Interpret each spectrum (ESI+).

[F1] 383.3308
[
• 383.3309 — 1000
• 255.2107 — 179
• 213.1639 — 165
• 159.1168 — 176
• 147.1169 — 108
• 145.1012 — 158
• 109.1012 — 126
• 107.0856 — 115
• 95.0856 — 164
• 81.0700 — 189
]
Ion formula C27H43O+; adduct and structure open. Elutes at 6.1 min.
Peak formulas, by exact mass: 383.3309 C27H43O+ precursor; 255.2107 C19H27+; 213.1639 C16H21+; 159.1168 C12H15+; 147.1169 C11H15+; 145.1012 C11H13+; 109.1012 C8H13+; 107.0856 C8H11+; 95.0856 C7H11+; 81.0700 C6H9+

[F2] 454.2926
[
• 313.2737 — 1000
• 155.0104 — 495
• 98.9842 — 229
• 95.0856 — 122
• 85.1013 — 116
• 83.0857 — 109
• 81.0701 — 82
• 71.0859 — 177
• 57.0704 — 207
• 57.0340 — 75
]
Fragments are those of a lysophosphatidylethanolamine. Mass fits LPE 16:0, C21H44NO7P, as [M+H]+. Branching and the place of the chain on the backbone are not determined. Elutes at 6.1 min.
Peak formulas, by exact mass: 313.2737 C19H37O3+; 155.0104 C3H8O5P+; 98.9842 H4O4P+; 95.0856 C7H11+; 85.1013 C6H13+; 83.0857 C6H11+; 81.0701 C6H9+; 71.0859 C5H11+; 57.0704 C4H9+; 57.0340 C3H5O+

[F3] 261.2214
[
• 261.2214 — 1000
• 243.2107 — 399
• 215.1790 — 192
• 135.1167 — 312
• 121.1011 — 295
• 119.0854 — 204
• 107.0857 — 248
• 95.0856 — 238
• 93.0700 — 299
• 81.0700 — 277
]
Ion formula C18H29O+; adduct and structure open. Elutes at 6.3 min.
Peak formulas, by exact mass: 261.2214 C18H29O+ precursor; 243.2107 C18H27+ loss of H2O; 215.1790 C16H23+ loss of C2H6O; 119.0854 C9H11+; 107.0857 C8H11+; 95.0856 C7H11+; 93.0700 C7H9+; 81.0700 C6H9+

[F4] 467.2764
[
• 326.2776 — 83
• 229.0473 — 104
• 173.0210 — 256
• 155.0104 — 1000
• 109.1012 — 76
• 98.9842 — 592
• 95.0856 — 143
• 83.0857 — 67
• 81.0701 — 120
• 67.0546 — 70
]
Likely formula C22H43O8P ([M+H]+, ion C22H44O8P+). Elutes at 6.1 min.
Peak formulas, by exact mass: 229.0473 C6H14O7P+; 173.0210 C3H10O6P+; 155.0104 C3H8O5P+; 109.1012 C8H13+; 98.9842 H4O4P+; 95.0856 C7H11+; 83.0857 C6H11+; 81.0701 C6H9+; 67.0546 C5H7+

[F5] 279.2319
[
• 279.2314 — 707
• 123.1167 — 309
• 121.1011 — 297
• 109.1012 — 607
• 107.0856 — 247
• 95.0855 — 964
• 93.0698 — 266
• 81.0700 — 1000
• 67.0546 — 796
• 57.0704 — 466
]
Ion formula C18H31O2+; adduct and structure open. Elutes at 5.9 min.
Peak formulas, by exact mass: 279.2314 C18H31O2+ precursor; 123.1167 C9H15+; 109.1012 C8H13+; 107.0856 C8H11+; 95.0855 C7H11+; 93.0698 C7H9+; 81.0700 C6H9+; 67.0546 C5H7+; 57.0704 C4H9+

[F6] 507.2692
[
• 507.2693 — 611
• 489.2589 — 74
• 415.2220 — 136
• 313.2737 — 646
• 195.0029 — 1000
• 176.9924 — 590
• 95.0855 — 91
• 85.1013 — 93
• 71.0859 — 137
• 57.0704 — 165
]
[M+Na]+ of LPG 16:0, C22H45O9P. Elutes at 6.3 min.
Peak formulas, by exact mass: 507.2693 C22H45NaO9P+ precursor; 489.2589 C22H43NaO8P+ loss of H2O; 415.2220 C19H37NaO6P+ loss of C3H8O3; 313.2737 C19H37O3+; 195.0029 C3H9NaO6P+; 176.9924 C3H7NaO5P+; 95.0855 C7H11+; 85.1013 C6H13+; 71.0859 C5H11+; 57.0704 C4H9+

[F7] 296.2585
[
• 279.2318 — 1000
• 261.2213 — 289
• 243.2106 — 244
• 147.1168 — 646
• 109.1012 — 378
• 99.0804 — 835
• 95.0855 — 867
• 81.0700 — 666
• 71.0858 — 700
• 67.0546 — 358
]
Ion formula C18H34NO2+; adduct and structure open. Elutes at 6.2 min.
Peak formulas, by exact mass: 279.2318 C18H31O2+ loss of NH3; 261.2213 C18H29O+ loss of H2O + NH3; 243.2106 C18H27+ loss of 2 H2O + NH3; 147.1168 C11H15+; 109.1012 C8H13+; 99.0804 C6H11O+; 95.0855 C7H11+; 81.0700 C6H9+; 71.0858 C5H11+; 67.0546 C5H7+

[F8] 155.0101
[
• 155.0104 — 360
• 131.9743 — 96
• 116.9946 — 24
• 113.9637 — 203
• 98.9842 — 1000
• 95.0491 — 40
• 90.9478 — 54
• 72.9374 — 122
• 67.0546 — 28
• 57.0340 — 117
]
Ion formula C3H8O5P+; adduct and structure open. Elutes at 6.2 min.
Candidates, with the chance of each: 0.30 Glycerol 3-phosphate, O=P(O)(O)OCC(O)CO as [M+H-H2O]+; 0.03 glycerol 1,2-cyclic phosphate, O=P1(O)OCC(CO)O1 as [M+H]+; 0.67 other
Peak formulas, by exact mass: 155.0104 C3H8O5P+ precursor; 98.9842 H4O4P+ loss of C3H4O; 57.0340 C3H5O+ loss of H3PO4

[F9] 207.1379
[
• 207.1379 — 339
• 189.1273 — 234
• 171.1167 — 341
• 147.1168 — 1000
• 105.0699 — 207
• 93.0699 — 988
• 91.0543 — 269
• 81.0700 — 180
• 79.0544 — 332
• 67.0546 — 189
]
Ion formula C13H19O2+; adduct and structure open. Elutes at 5.9 min.
Peak formulas, by exact mass: 207.1379 C13H19O2+ precursor; 189.1273 C13H17O+ loss of H2O; 171.1167 C13H15+ loss of 2 H2O; 147.1168 C11H15+ loss of C2H4O2; 105.0699 C8H9+; 93.0699 C7H9+; 91.0543 C7H7+; 81.0700 C6H9+; 79.0544 C6H7+; 67.0546 C5H7+

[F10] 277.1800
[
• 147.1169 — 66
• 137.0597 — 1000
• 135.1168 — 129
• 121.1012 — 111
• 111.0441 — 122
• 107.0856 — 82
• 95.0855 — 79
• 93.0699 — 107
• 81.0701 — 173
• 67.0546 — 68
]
Ion formula C17H25O3+; adduct and structure open. Elutes at 5.8 min.
Peak formulas, by exact mass: 147.1169 C11H15+; 137.0597 C8H9O2+; 111.0441 C6H7O2+; 107.0856 C8H11+; 95.0855 C7H11+; 93.0699 C7H9+; 81.0701 C6H9+; 67.0546 C5H7+

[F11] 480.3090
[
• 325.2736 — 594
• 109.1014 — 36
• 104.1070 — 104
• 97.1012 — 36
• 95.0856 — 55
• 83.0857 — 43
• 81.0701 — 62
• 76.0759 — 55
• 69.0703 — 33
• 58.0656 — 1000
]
Likely formula C23H46NO7P ([M+H]+, ion C23H47NO7P+). Elutes at 6.2 min.
Candidates for C23H46NO7P [M+H]+, with the chance of each: 0.16 CCCCCCCC=CCCCCCCCC(=O)OCC(O)COP(=O)(O)OCCNC (in silico); 0.03 CCCCCCC1CC1CCCCCCCC(=O)OCC(O)COP(=O)(O)OCCNC (in silico); 0.81 other
Peak formulas, by exact mass: 325.2736 C20H37O3+; 104.1070 C5H14NO+; 95.0856 C7H11+; 83.0857 C6H11+; 81.0701 C6H9+; 76.0759 C3H10NO+; 58.0656 C3H8N+

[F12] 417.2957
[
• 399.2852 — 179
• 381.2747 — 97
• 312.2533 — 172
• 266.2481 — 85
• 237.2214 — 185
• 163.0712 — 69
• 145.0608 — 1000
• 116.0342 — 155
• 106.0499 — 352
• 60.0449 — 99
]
Likely formula C21H40N2O6 ([M+H]+, ion C21H41N2O6+). Elutes at 6.1 min.
Candidates for C21H40N2O6 [M+H]+, with the chance of each: 0.15 CCCCCCCCCCCCCC(O)CC(=O)NCC(=O)NC(CO)C(=O)O (in silico); 0.06 CC(C)CCCCCCCCCCC(O)CC(=O)NCC(=O)NC(CO)C(=O)O (in silico); 0.79 other
Peak formulas, by exact mass: 399.2852 C21H39N2O5+ loss of H2O; 381.2747 C21H37N2O4+ loss of 2 H2O; 312.2533 C18H34NO3+; 266.2481 C17H32NO+; 237.2214 C16H29O+; 163.0712 C5H11N2O4+; 145.0608 C5H9N2O3+; 116.0342 C4H6NO3+; 106.0499 C3H8NO3+; 60.0449 C2H6NO+

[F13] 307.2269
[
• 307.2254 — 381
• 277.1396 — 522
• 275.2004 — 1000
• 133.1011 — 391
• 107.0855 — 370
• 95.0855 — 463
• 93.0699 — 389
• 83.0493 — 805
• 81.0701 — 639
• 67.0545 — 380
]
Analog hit: FA 18:2;O3 | [M+H-2H2O]+ | delta +14.0157 | +CH2. 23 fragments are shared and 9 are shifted. Ion formula C19H31O3+. The formula is firmer than the structure. Elutes at 5.9 min.
Peak formulas, by exact mass: 307.2254 C19H31O3+ precursor; 275.2004 C18H27O2+ loss of CH4O; 107.0855 C8H11+; 95.0855 C7H11+; 93.0699 C7H9+; 81.0701 C6H9+; 67.0545 C5H7+

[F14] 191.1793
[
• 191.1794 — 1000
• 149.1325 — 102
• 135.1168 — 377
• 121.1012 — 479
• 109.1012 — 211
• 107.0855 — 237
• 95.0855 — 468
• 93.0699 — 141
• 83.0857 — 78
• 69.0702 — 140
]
Ion formula C14H23+; adduct and structure open. Elutes at 6.1 min.
Peak formulas, by exact mass: 191.1794 C14H23+ precursor; 149.1325 C11H17+ loss of C3H6; 109.1012 C8H13+ loss of C6H10; 107.0855 C8H11+ loss of C6H12; 95.0855 C7H11+ loss of C7H12; 93.0699 C7H9+ loss of C7H14; 83.0857 C6H11+; 69.0702 C5H9+

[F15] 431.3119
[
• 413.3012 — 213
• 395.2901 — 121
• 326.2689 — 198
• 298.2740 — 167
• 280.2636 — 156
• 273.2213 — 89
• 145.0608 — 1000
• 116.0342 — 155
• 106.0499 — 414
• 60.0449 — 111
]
Likely formula C22H42N2O6 ([M+H]+, ion C22H43N2O6+). Likely class: Carboxylic acids and derivatives. Elutes at 6.3 min.
Candidates for C22H42N2O6 [M+H]+, with the chance of each: 0.30 N-3-hydroxy-13-methyl-hexadecanoyl glycyl-serine, CC(C)CCCCCCCCCCCC(O)CC(=O)NCC(=O)NC(CO)C(=O)O; 0.03 CCCCCCCCCCCCCCC(O)CC(=O)NCC(=O)NC(CO)C(=O)O (in silico); 0.03 CCCC(C)CCCCCCCCCC(O)CC(=O)NCC(=O)NC(CO)C(=O)O; 0.64 other
Peak formulas, by exact mass: 413.3012 C22H41N2O5+ loss of H2O; 395.2901 C22H39N2O4+ loss of 2 H2O; 326.2689 C19H36NO3+; 298.2740 C18H36NO2+; 280.2636 C18H34NO+; 273.2213 C19H29O+; 145.0608 C5H9N2O3+; 116.0342 C4H6NO3+; 106.0499 C3H8NO3+; 60.0449 C2H6NO+

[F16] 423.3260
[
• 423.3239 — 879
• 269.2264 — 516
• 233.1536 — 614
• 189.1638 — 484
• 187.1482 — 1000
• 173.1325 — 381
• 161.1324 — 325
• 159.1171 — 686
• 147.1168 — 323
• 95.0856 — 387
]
Ion formula C29H43O2+; adduct and structure open. Elutes at 6.1 min.
Peak formulas, by exact mass: 423.3239 C29H43O2+ precursor; 269.2264 C20H29+; 233.1536 C15H21O2+; 189.1638 C14H21+; 187.1482 C14H19+; 173.1325 C13H17+; 161.1324 C12H17+; 159.1171 C12H15+; 147.1168 C11H15+; 95.0856 C7H11+

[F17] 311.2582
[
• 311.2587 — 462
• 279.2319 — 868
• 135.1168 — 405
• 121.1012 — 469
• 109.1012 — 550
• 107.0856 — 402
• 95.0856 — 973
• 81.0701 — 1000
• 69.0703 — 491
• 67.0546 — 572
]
Ion formula C19H35O3+; adduct and structure open. Elutes at 6.0 min.
Peak formulas, by exact mass: 311.2587 C19H35O3+ precursor; 279.2319 C18H31O2+ loss of CH4O; 109.1012 C8H13+; 107.0856 C8H11+; 95.0856 C7H11+; 81.0701 C6H9+; 69.0703 C5H9+; 67.0546 C5H7+

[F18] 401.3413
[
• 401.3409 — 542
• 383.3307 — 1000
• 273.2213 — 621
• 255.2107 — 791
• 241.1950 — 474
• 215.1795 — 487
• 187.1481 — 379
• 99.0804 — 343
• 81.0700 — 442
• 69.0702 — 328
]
Ion formula C27H45O2+; adduct and structure open. Likely class: Steroids and steroid derivatives. Elutes at 5.8 min.
Peak formulas, by exact mass: 401.3409 C27H45O2+ precursor; 383.3307 C27H43O+ loss of H2O; 273.2213 C19H29O+; 255.2107 C19H27+; 241.1950 C18H25+; 215.1795 C16H23+; 187.1481 C14H19+; 99.0804 C6H11O+; 81.0700 C6H9+; 69.0702 C5H9+

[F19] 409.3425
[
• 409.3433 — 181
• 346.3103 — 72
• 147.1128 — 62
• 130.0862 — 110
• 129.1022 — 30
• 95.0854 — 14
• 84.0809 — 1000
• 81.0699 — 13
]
Likely formula C24H44N2O3 ([M+H]+, ion C24H45N2O3+). Elutes at 6.0 min.
Peak formulas, by exact mass: 409.3433 C24H45N2O3+ precursor; 346.3103 C23H40NO+ loss of CH5NO2; 147.1128 C6H15N2O2+; 130.0862 C6H12NO2+; 84.0809 C5H10N+

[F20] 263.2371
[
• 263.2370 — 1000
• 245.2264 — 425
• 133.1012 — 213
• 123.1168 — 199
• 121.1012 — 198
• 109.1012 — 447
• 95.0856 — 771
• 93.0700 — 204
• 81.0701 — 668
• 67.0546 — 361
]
Ion formula C18H31O+; adduct and structure open. Elutes at 6.0 min.
Peak formulas, by exact mass: 263.2370 C18H31O+ precursor; 245.2264 C18H29+ loss of H2O; 123.1168 C9H15+; 109.1012 C8H13+; 95.0856 C7H11+; 93.0700 C7H9+; 81.0701 C6H9+; 67.0546 C5H7+

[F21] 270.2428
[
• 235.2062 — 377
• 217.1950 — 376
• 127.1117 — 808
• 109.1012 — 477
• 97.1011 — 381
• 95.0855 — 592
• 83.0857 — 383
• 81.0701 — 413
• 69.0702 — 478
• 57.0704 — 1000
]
Ion formula C16H32NO2+; adduct and structure open. Elutes at 5.9 min.
Peak formulas, by exact mass: 235.2062 C16H27O+ loss of H2O + NH3; 217.1950 C16H25+ loss of 2 H2O + NH3; 127.1117 C8H15O+; 109.1012 C8H13+; 97.1011 C7H13+; 95.0855 C7H11+; 83.0857 C6H11+; 81.0701 C6H9+; 69.0702 C5H9+; 57.0704 C4H9+

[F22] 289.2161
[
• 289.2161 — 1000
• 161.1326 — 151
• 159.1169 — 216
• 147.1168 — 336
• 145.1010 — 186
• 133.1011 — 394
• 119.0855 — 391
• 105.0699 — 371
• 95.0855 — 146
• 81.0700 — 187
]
Ion formula C19H29O2+; adduct and structure open. Elutes at 5.9 min.
Peak formulas, by exact mass: 289.2161 C19H29O2+ precursor; 161.1326 C12H17+; 159.1169 C12H15+; 147.1168 C11H15+; 145.1010 C11H13+; 119.0855 C9H11+; 105.0699 C8H9+; 95.0855 C7H11+; 81.0700 C6H9+

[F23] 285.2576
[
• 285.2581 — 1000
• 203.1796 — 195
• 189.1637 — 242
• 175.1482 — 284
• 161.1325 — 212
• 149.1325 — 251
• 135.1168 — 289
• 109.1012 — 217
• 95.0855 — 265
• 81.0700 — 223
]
Ion formula C21H33+; adduct and structure open. Elutes at 5.8 min.
Candidates, with the chance of each: 0.46 pregnanediol, CC(O)C1CCC2C3CCC4CC(O)CCC4(C)C3CCC12C as [M+H-2H2O]+; 0.04 5alpha-pregnene-3beta-ol, C=CC1CCC2C3CCC4CC(O)CCC4(C)C3CCC12C as [M+H-H2O]+; 0.50 other
Peak formulas, by exact mass: 285.2581 C21H33+ precursor; 203.1796 C15H23+ loss of C6H10; 189.1637 C14H21+ loss of C7H12; 175.1482 C13H19+; 161.1325 C12H17+; 149.1325 C11H17+; 109.1012 C8H13+; 95.0855 C7H11+; 81.0700 C6H9+

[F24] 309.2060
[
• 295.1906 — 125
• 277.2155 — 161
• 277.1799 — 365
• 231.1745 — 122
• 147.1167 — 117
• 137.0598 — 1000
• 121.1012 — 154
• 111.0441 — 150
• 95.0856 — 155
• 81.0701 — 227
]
Likely formula C18H28O4 ([M+H]+, ion C18H29O4+). Elutes at 6.0 min.
Peak formulas, by exact mass: 295.1906 C17H27O4+ loss of CH2; 277.1799 C17H25O3+ loss of CH4O; 231.1745 C16H23O+ loss of C2H6O3; 147.1167 C11H15+; 137.0598 C8H9O2+; 111.0441 C6H7O2+; 95.0856 C7H11+; 81.0701 C6H9+

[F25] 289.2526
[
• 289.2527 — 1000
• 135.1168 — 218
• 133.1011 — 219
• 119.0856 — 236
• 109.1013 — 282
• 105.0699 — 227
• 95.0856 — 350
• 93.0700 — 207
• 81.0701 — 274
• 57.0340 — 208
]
Ion formula C20H33O+; adduct and structure open. Elutes at 6.3 min.
Peak formulas, by exact mass: 289.2527 C20H33O+ precursor; 119.0856 C9H11+; 109.1013 C8H13+; 105.0699 C8H9+; 95.0856 C7H11+; 93.0700 C7H9+; 81.0701 C6H9+; 57.0340 C3H5O+

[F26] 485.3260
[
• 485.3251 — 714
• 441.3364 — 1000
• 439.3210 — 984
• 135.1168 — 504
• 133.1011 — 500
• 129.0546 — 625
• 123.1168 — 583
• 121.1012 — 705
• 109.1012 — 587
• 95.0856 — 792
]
Ion formula C30H45O5+; adduct and structure open. Elutes at 6.1 min.
Peak formulas, by exact mass: 485.3251 C30H45O5+ precursor; 441.3364 C29H45O3+ loss of CO2; 439.3210 C29H43O3+ loss of CH2O2; 129.0546 C6H9O3+; 123.1168 C9H15+; 109.1012 C8H13+; 95.0856 C7H11+

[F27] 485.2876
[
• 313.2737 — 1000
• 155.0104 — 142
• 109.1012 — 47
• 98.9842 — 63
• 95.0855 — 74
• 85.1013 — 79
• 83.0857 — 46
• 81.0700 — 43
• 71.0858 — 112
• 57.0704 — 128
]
C22H45O9P, [M+H]+: LPG 16:0 or an isomer (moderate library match). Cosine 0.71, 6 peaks. Elutes at 6.3 min.
Peak formulas, by exact mass: 313.2737 C19H37O3+; 155.0104 C3H8O5P+; 109.1012 C8H13+

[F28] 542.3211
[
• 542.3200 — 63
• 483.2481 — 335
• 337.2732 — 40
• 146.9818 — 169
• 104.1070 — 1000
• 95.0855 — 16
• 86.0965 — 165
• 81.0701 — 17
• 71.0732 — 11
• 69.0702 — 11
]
Likely formula C26H50NO7P ([M+Na]+, ion C26H50NNaO7P+). Elutes at 6.1 min.
Peak formulas, by exact mass: 542.3200 C26H50NNaO7P+ precursor; 483.2481 C23H41NaO7P+ loss of C3H9N; 337.2732 C21H37O3+; 146.9818 C2H5NaO4P+; 104.1070 C5H14NO+; 86.0965 C5H12N+

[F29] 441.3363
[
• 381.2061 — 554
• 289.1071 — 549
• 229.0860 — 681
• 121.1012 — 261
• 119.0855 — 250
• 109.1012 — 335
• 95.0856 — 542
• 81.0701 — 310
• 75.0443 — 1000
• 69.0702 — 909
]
Ion formula C29H45O3+; adduct and structure open. Elutes at 6.3 min.
Candidates for C29H44O3 [M+H]+, with the chance of each: 0.06 CC1C(=O)CCC2C3(C)CCC4CC5CC(C)(C)CCC5(C)CC4(C)C3C(=O)CC12C=O; 0.06 CC(C)=CCCC(C)C1CCC2(C)C3CCC4C(=O)COC(=O)CCC45CC35CCC12C; 0.88 other
Peak formulas, by exact mass: 229.0860 C14H13O3+; 119.0855 C9H11+; 109.1012 C8H13+; 95.0856 C7H11+; 81.0701 C6H9+; 75.0443 C3H7O2+; 69.0702 C5H9+

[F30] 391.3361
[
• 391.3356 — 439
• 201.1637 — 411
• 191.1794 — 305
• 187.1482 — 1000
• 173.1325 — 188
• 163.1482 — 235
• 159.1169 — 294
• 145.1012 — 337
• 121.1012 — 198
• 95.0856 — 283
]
Ion formula probably C29H43+. Elutes at 6.1 min.
Peak formulas, by exact mass: 391.3356 C29H43+ precursor; 201.1637 C15H21+; 191.1794 C14H23+; 187.1482 C14H19+; 173.1325 C13H17+; 163.1482 C12H19+; 159.1169 C12H15+; 145.1012 C11H13+; 95.0856 C7H11+

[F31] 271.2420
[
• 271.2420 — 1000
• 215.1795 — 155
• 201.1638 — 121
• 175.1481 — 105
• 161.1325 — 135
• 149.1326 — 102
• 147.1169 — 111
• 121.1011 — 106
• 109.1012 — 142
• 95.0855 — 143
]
Ion formula C20H31+; adduct and structure open. Elutes at 6.3 min.
Peak formulas, by exact mass: 271.2420 C20H31+ precursor; 215.1795 C16H23+ loss of C4H8; 201.1638 C15H21+ loss of C5H10; 175.1481 C13H19+ loss of C7H12; 161.1325 C12H17+; 149.1326 C11H17+; 147.1169 C11H15+; 109.1012 C8H13+; 95.0855 C7H11+

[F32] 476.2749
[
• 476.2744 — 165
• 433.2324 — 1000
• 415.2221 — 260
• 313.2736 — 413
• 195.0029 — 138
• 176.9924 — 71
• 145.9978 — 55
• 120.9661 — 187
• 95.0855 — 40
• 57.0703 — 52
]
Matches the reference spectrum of LPE 16:0: C21H44NO7P, ion [M+Na]+. Elutes at 6.2 min.
Peak formulas, by exact mass: 476.2744 C21H44NNaO7P+ precursor; 433.2324 C19H39NaO7P+ loss of C2H5N; 415.2221 C19H37NaO6P+ loss of C2H7NO; 313.2736 C19H37O3+; 195.0029 C3H9NaO6P+; 176.9924 C3H7NaO5P+; 145.9978 C2H6NNaO3P+; 95.0855 C7H11+; 57.0703 C4H9+

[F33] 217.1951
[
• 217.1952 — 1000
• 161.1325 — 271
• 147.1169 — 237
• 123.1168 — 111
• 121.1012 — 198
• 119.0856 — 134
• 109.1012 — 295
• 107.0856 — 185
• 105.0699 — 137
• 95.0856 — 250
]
Ion formula C16H25+; adduct and structure open. Elutes at 6.1 min.
Peak formulas, by exact mass: 217.1952 C16H25+ precursor; 161.1325 C12H17+ loss of C4H8; 147.1169 C11H15+ loss of C5H10; 123.1168 C9H15+ loss of C7H10; 119.0856 C9H11+ loss of C7H14; 109.1012 C8H13+; 107.0856 C8H11+; 105.0699 C8H9+; 95.0856 C7H11+

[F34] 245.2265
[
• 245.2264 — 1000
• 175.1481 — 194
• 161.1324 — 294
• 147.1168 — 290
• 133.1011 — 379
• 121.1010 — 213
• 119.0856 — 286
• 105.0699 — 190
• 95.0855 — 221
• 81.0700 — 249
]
Ion formula C18H29+; adduct and structure open. Elutes at 6.0 min.
Peak formulas, by exact mass: 245.2264 C18H29+ precursor; 175.1481 C13H19+ loss of C5H10; 161.1324 C12H17+ loss of C6H12; 147.1168 C11H15+ loss of C7H14; 119.0856 C9H11+; 105.0699 C8H9+; 95.0855 C7H11+; 81.0700 C6H9+

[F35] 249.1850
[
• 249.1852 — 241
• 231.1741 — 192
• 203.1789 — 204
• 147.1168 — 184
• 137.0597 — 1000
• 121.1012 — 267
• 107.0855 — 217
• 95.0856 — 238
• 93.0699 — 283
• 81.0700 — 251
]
Ion formula C16H25O2+; adduct and structure open. Elutes at 6.0 min.
Peak formulas, by exact mass: 249.1852 C16H25O2+ precursor; 231.1741 C16H23O+ loss of H2O; 203.1789 C15H23+ loss of CH2O2; 147.1168 C11H15+; 137.0597 C8H9O2+; 107.0855 C8H11+; 95.0856 C7H11+; 93.0699 C7H9+; 81.0700 C6H9+

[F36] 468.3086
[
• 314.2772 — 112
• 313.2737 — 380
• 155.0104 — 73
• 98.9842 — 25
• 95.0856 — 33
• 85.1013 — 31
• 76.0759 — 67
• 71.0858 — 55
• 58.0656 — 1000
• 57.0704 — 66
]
Ion formula C22H47NO7P+; adduct and structure open. Elutes at 6.3 min.
Peak formulas, by exact mass: 313.2737 C19H37O3+; 155.0104 C3H8O5P+; 76.0759 C3H10NO+; 71.0858 C5H11+; 58.0656 C3H8N+; 57.0704 C4H9+

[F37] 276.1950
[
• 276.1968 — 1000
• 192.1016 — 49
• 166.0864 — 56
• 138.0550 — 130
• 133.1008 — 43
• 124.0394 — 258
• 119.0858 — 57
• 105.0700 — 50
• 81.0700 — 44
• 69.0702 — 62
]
Likely formula C17H25NO2 ([M+H]+, ion C17H26NO2+). Elutes at 6.2 min.
Candidates for C17H25NO2 [M+H]+, with the chance of each: 0.10 CCC1Oc2cc[nH]c(=O)c2C2C(C)CC(C)CC12C; 0.08 CC1CC(C)C2c3c(ccn(O)c3=O)CC(C)C2(C)C1; 0.06 CCC1C2c3c(cc[nH]c3=O)OC1(C)CC(C)CC2C; 0.76 other
Peak formulas, by exact mass: 276.1968 C17H26NO2+ precursor; 192.1016 C11H14NO2+ loss of C6H12; 166.0864 C9H12NO2+; 138.0550 C7H8NO2+; 124.0394 C6H6NO2+; 119.0858 C9H11+; 105.0700 C8H9+; 81.0700 C6H9+; 69.0702 C5H9+

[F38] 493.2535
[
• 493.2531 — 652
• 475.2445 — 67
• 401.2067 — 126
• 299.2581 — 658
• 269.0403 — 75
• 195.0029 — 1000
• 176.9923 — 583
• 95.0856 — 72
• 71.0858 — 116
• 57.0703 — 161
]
[M+Na]+ of LPG 15:0, C21H43O9P. Elutes at 6.0 min.
Peak formulas, by exact mass: 493.2531 C21H43NaO9P+ precursor; 475.2445 C21H41NaO8P+ loss of H2O; 401.2067 C18H35NaO6P+ loss of C3H8O3; 299.2581 C18H35O3+; 269.0403 C6H15NaO8P+; 195.0029 C3H9NaO6P+; 176.9923 C3H7NaO5P+; 95.0856 C7H11+; 71.0858 C5H11+; 57.0703 C4H9+

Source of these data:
Source given for the study: environmental samples
Acquired on: Q Exactive
Method: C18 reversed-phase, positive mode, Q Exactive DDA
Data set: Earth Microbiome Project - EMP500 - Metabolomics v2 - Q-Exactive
